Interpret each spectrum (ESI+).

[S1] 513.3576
55.0551,"12" C4H7+; 67.0550,"38" C5H7+; 69.0707,"13" C5H9+; 79.0549,"80" C6H7+; 81.0705,"40" C6H9+; 83.0861,"13" C6H11+; 91.0547,"30" C7H7+; 93.0704,"91" C7H9+; 95.0496,"13" C6H7O+; 95.0860,"33" C7H11+; 105.0703,"33" C8H9+; 107.0860,"29" C8H11+; 109.1016,"16" C8H13+; 119.0857,"30" C9H11+; 121.1015,"66" C9H13+; 123.0808,"9" C8H11O+; 129.0699,"11" C10H9+; 133.1013,"23" C10H13+; 135.1167,"12" C10H15+; 143.0857,"7" C11H11+; 145.1013,"17" C11H13+; 147.1169,"49" C11H15+; 159.1169,"9" C12H15+; 161.1325,"23" C12H17+; 171.1169,"44" C13H15+; 189.1277,"15" C13H17O+; 207.1381,"35" C13H19O2+; 513.3583,"100" precursor
Annotation?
Composition C32H49O5+; not identified further. Confidence 0.99. It comes off at 507 s.

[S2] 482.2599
57.0707,"7" C4H9+; 58.0802,"3"; 58.9098,"4"; 69.0707,"5" C5H9+; 71.0500,"3"; 85.0290,"22" C4H5O2+; 89.0603,"15" C4H9O2+; 97.0289,"8" C5H5O2+; 105.0185,"35" C3H5O4+; 107.0888,"3"; 109.0288,"10" C6H5O2+; 111.1170,"50" C8H15+; 127.0390,"32" C6H7O3+; 129.1275,"100" C8H17O+; 138.8334,"3"; 145.0496,"20" C6H9O4+; 159.0292,"6" C6H7O5+; 169.1215,"4"; 170.1527,"4"; 199.1695,"17" C12H23O2+; 217.1795,"10" C12H25O3+; 231.0497,"11" C9H11O7+; 237.9819,"4"; 249.0610,"4"; 359.1719,"5"; 387.0059,"4"; 464.2329,"7"
What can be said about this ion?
Ion C21H40NO11+, likely [M+NH4]+ of C21H36O11; structure open. Confidence 0.96. It comes off at 389 s.

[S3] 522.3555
86.0970,"7" C5H12N+; 104.1074,"71" C5H14NO+; 124.9997,"2"; 184.0734,"100" C5H15NO4P+; 337.2737,"2"; 339.2900,"2"; 504.3452,"9" C26H51NO6P+ loss of H2O; 522.3556,"26" precursor
Identity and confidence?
[M+H]+ of LPC 18:1, C26H52NO7P (rule-based lipid annotation). It comes off at 448 s.

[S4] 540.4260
62.0609,"2"; 81.0705,"4" C6H9+; 102.0918,"6" C5H12NO+; 123.1171,"26" C9H15+; 283.2632,"15" C18H35O2+; 300.2899,"3"; 340.3211,"100" C21H42NO2+; 366.3370,"4"; 540.4262,"50" precursor
Identity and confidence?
Composition C31H58NO6+; not identified further. Likely class: Fatty Acyls. Confidence 0.99. It comes off at 455 s.

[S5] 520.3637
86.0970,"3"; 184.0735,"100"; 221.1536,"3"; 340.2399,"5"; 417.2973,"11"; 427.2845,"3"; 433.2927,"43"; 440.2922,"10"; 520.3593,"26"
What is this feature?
Unknown. It comes off at 474 s.

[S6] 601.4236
93.0704,"9" C7H9+; 95.0861,"8" C7H11+; 107.0859,"10" C8H11+; 109.1016,"6" C8H13+; 119.0858,"14" C9H11+; 121.1015,"12" C9H13+; 133.1014,"11" C10H13+; 135.1170,"6" C10H15+; 145.1013,"11" C11H13+; 157.1013,"9" C12H13+; 159.1170,"9" C12H15+; 163.1118,"7" C11H15O+; 165.0912,"34" C10H13O2+; 171.1169,"6" C13H15+; 181.1225,"10" C11H17O2+; 183.1168,"6" C14H15+; 203.1432,"17" C14H19O+; 209.1324,"6" C16H17+; 221.1537,"100" C14H21O2+; 222.1572,"7"; 247.1698,"6" C16H23O2+; 287.2018,"7" C19H27O2+; 367.2621,"6"; 441.2967,"8"; 491.3518,"9" C33H47O3+; 521.3594,"8"; 583.4147,"7" C40H55O3+ loss of H2O; 601.4242,"17" precursor
Best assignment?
Composition C40H57O4+; not identified further. Likely class: Prenol lipids. Confidence 1.00. It comes off at 474 s.

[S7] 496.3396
86.0970,"6" C5H12N+; 104.1074,"77" C5H14NO+; 184.0735,"100" C5H15NO4P+; 313.2739,"3"; 478.3301,"10" C24H49NO6P+ loss of H2O; 496.3402,"30" precursor
What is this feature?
Fragments are those of a lysophosphatidylcholine. Mass fits LPC 16:0, C24H50NO7P, as [M+H]+. It comes off at 441 s.

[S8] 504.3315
55.0186,"3"; 55.0550,"5" C4H7+; 83.0861,"28" C6H11+; 111.0808,"41" C7H11O+; 115.1120,"24" C7H15O+; 133.1013,"5" C10H13+; 137.0597,"13" C8H9O2+; 151.1120,"3"; 163.1118,"7" C11H15O+; 165.1274,"21" C11H17O+; 171.1168,"5" C13H15+; 173.1326,"18" C13H17+; 175.1121,"5" C12H15O+; 189.1275,"6" C13H17O+; 191.1430,"11" C13H19O+; 207.1377,"3"; 217.1583,"4"; 249.1481,"3"; 283.2057,"9" C20H27O+; 301.2161,"33" C20H29O2+; 311.1640,"4"; 319.2268,"100" C20H31O3+; 329.1748,"10" C20H25O4+; 437.2698,"4" C28H37O4+ loss of CH9NO2; 455.2803,"4" C28H39O5+ loss of CH7NO; 469.2956,"4" C29H41O5+ loss of H2O + NH3; 486.3220,"4"; 504.3320,"67" precursor
What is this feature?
Composition C29H46NO6+; not identified further. Confidence 0.98. It comes off at 404 s.

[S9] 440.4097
62.0608,"6" C2H8NO+; 85.0651,"3" C5H9O+; 102.0918,"2"; 123.1170,"3" C9H15+; 189.1641,"7" C14H21+; 190.1673,"6"; 283.2631,"16" C18H35O2+; 300.2899,"11" C18H38NO2+; 340.3211,"57" C21H42NO2+; 384.3479,"2"; 422.3489,"4"; 440.4105,"100" precursor
What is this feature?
Ion C27H54NO3+, likely [M+H]+ of C27H53NO3; structure open. Confidence 0.95. It comes off at 453 s.
Structure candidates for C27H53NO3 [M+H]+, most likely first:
  CCCCCCCCCCCCCCCC(=O)OCCN1C(C)(C)CC(O)CC1(C)C (in silico), p=0.20
  other, p=0.80

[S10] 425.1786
201.0375,"2"; 203.0526,"2"; 229.0170,"3"; 243.0476,"15" C8H12NaO7+; 245.0632,"12" C8H14NaO7+; 271.0419,"2"; 287.0375,"92" C9H12NaO9+; 289.0531,"100" C9H14NaO9+; 381.1883,"6" C18H30NaO7+ loss of CO2; 425.1783,"66" precursor
What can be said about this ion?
Ion C19H30NaO9+, likely [M+Na]+ of C19H30O9; structure open. Confidence 0.98. It comes off at 362 s.
Structure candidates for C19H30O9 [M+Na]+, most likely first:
  C=CC(C)(CCC=C(C)C)OC1OC(COC(=O)CC(=O)O)C(O)C(O)C1O, p=0.49
  CC(C)=CCCC(C)=CCOC1OC(COC(=O)CC(=O)O)C(O)C(O)C1O, p=0.18
  other, p=0.33

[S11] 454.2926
57.0707,"11" C4H9+; 62.0608,"17" C2H8NO+; 71.0862,"13" C5H11+; 83.0861,"7" C6H11+; 85.1017,"15" C6H13+; 89.0602,"9" C4H9O2+; 99.1174,"2"; 133.0860,"11" C6H13O3+; 155.0104,"5" C3H8O5P+; 177.1126,"2"; 216.0633,"2"; 237.1486,"2"; 239.1489,"6"; 239.2368,"2"; 274.1928,"2"; 282.2795,"6" C18H36NO+; 313.2737,"100" C19H37O3+; 393.2403,"4"; 437.3481,"3"
Annotation?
Lipid: LPE 16:0 (C21H44NO7P, [M+H]+). It comes off at 499 s.

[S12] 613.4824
67.0549,"10" C5H7+; 69.0706,"7" C5H9+; 81.0705,"19" C6H9+; 93.0704,"9" C7H9+; 95.0860,"22" C7H11+; 105.0704,"6" C8H9+; 107.0860,"11" C8H11+; 109.1015,"18" C8H13+; 119.0856,"8" C9H11+; 121.1015,"14" C9H13+; 123.1170,"11" C9H15+; 133.1013,"11" C10H13+; 135.1170,"14" C10H15+; 145.1016,"7" C11H13+; 147.1168,"13" C11H15+; 149.1326,"9" C11H17+; 159.1172,"7" C12H15+; 161.1324,"9" C12H17+; 173.1323,"9" C13H17+; 175.1481,"6" C13H19+; 259.2062,"11" C18H27O+; 261.2209,"20" C18H29O+; 333.2426,"7" C21H33O3+; 335.2580,"27" C21H35O3+; 337.2736,"12" C21H37O3+; 521.4363,"9" C36H57O2+ loss of C3H8O3; 595.4749,"14" C39H63O4+ loss of H2O; 613.4837,"100" precursor
Which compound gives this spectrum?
Ion C39H65O5+, likely [M+H]+ of C39H64O5; structure open. Likely class: Glycerolipids. Confidence 0.98. It comes off at 503 s.

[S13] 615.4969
67.0549,"10" C5H7+; 81.0705,"17" C6H9+; 83.0861,"8" C6H11+; 93.0704,"9" C7H9+; 95.0860,"20" C7H11+; 97.1016,"7" C7H13+; 107.0858,"12" C8H11+; 109.1015,"16" C8H13+; 119.0858,"13" C9H11+; 121.1016,"15" C9H13+; 123.1171,"10" C9H15+; 133.1013,"12" C10H13+; 135.1169,"13" C10H15+; 145.1012,"7" C11H13+; 147.1169,"11" C11H15+; 149.1327,"10" C11H17+; 159.1168,"9" C12H15+; 161.1326,"8" C12H17+; 173.1328,"9" C13H17+; 181.1225,"10" C11H17O2+; 221.1536,"15" C14H21O2+; 261.2213,"17" C18H29O+; 335.2585,"14" C21H35O3+; 337.2741,"18" C21H37O3+; 339.2920,"7"; 523.4521,"8" C36H59O2+ loss of C3H8O3; 597.4886,"16" C39H65O4+ loss of H2O; 615.5020,"100" precursor
Best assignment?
Ion C39H67O5+, likely [M+H]+ of C39H66O5; structure open. Confidence 0.94. It comes off at 460 s.

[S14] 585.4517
67.0549,"10" C5H7+; 81.0705,"18" C6H9+; 93.0703,"9" C7H9+; 95.0860,"20" C7H11+; 107.0859,"8" C8H11+; 109.1015,"17" C8H13+; 119.0858,"8" C9H11+; 121.1014,"16" C9H13+; 123.1170,"10" C9H15+; 133.1012,"13" C10H13+; 135.1169,"14" C10H15+; 145.1012,"7" C11H13+; 147.1169,"13" C11H15+; 149.1325,"9" C11H17+; 159.1168,"10" C12H15+; 161.1324,"9" C12H17+; 173.1326,"8" C13H17+; 213.1644,"7" C16H21+; 215.1797,"8" C16H23+; 231.1748,"8" C16H23O+; 259.2052,"7" C18H27O+; 261.2215,"8" C18H29O+; 307.2265,"13" C19H31O3+; 309.2417,"9"; 335.2581,"11" C21H35O3+; 493.4052,"10" C34H53O2+ loss of C3H8O3; 567.4409,"15" C37H59O4+ loss of H2O; 585.4517,"100" precursor
Which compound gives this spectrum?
Composition C37H61O5+; not identified further. Confidence 0.96. It comes off at 480 s.

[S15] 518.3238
86.0970,"6" C5H12N+; 104.1074,"50" C5H14NO+; 184.0735,"100" C5H15NO4P+; 295.1904,"3"; 415.2824,"13" C19H44O7P+; 418.1979,"2"; 431.2770,"54"; 500.3127,"6"
What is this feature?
lysophosphatidylcholine; LPC 18:3; C26H48NO7P; [M+H]+. It comes off at 459 s.

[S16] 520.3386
60.0816,"2"; 86.0970,"6" C5H12N+; 104.1074,"58" C5H14NO+; 181.1225,"2"; 184.0734,"100" C5H15NO4P+; 221.1537,"4"; 303.1957,"2"; 340.2396,"5"; 427.2837,"3"; 440.2921,"11" C24H43NO4P+ loss of C2H8O3; 502.3295,"7" C26H49NO6P+ loss of H2O; 520.3424,"26" precursor
Which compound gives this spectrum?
LPC 18:2, C26H50NO7P, [M+H]+; lysophosphatidylcholine by its class-specific fragments. It comes off at 498 s.

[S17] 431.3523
57.0707,"14" C4H9+; 69.0707,"5" C5H9+; 71.0862,"15" C5H11+; 81.0704,"6" C6H9+; 83.0861,"7" C6H11+; 85.1017,"10" C6H13+; 95.0861,"7" C7H11+; 97.1017,"5" C7H13+; 109.1017,"4"; 111.1170,"3"; 151.0754,"14" C9H11O2+; 165.0547,"7" C9H9O3+; 165.0909,"8" C10H13O2+; 167.0703,"100" C9H11O3+; 177.0911,"6" C11H13O2+; 179.0705,"8" C10H11O3+; 181.0862,"5" C10H13O3+; 189.0911,"5" C12H13O2+; 191.1063,"5" C12H15O2+; 193.0859,"14" C11H13O3+; 203.1068,"5" C13H15O2+; 207.1017,"19" C12H15O3+; 217.1225,"5" C14H17O2+; 221.1171,"9" C13H17O3+; 231.1384,"3"; 235.1336,"5" C14H19O3+; 413.3418,"5" C28H45O2+ loss of H2O; 431.3527,"52" precursor
Annotation?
Composition C28H47O3+; not identified further. Likely class: Prenol lipids. Confidence 0.99. It comes off at 463 s.

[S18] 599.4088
93.0703,"11" C7H9+; 95.0861,"9" C7H11+; 107.0859,"17" C8H11+; 109.1016,"9" C8H13+; 119.0859,"16" C9H11+; 121.1014,"30" C9H13+; 133.1014,"13" C10H13+; 135.1170,"9" C10H15+; 143.0856,"12" C11H11+; 145.1010,"14" C11H13+; 151.0754,"12" C9H11O2+; 157.1013,"17" C12H13+; 159.1169,"11" C12H15+; 163.1117,"10" C11H15O+; 165.0912,"28" C10H13O2+; 167.1068,"22" C10H15O2+; 169.1012,"10" C13H13+; 171.1169,"16" C13H15+; 183.1171,"10" C14H15+; 197.1327,"10" C15H17+; 203.1434,"15" C14H19O+; 207.1381,"14" C13H19O2+; 209.1325,"12" C16H17+; 221.1535,"66" C14H21O2+; 233.1536,"26" C15H21O2+; 281.1900,"16" C20H25O+; 507.3474,"86" C33H47O4+ loss of C7H8; 599.4097,"100" precursor
What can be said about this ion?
Composition C40H55O4+; not identified further. Likely class: Prenol lipids. Confidence 0.95. It comes off at 438 s.

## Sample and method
Species named by the depositors: Viridiplantae
Instrument: Orbitrap Fusion
Setting: botanical garden, adult live plants
Title: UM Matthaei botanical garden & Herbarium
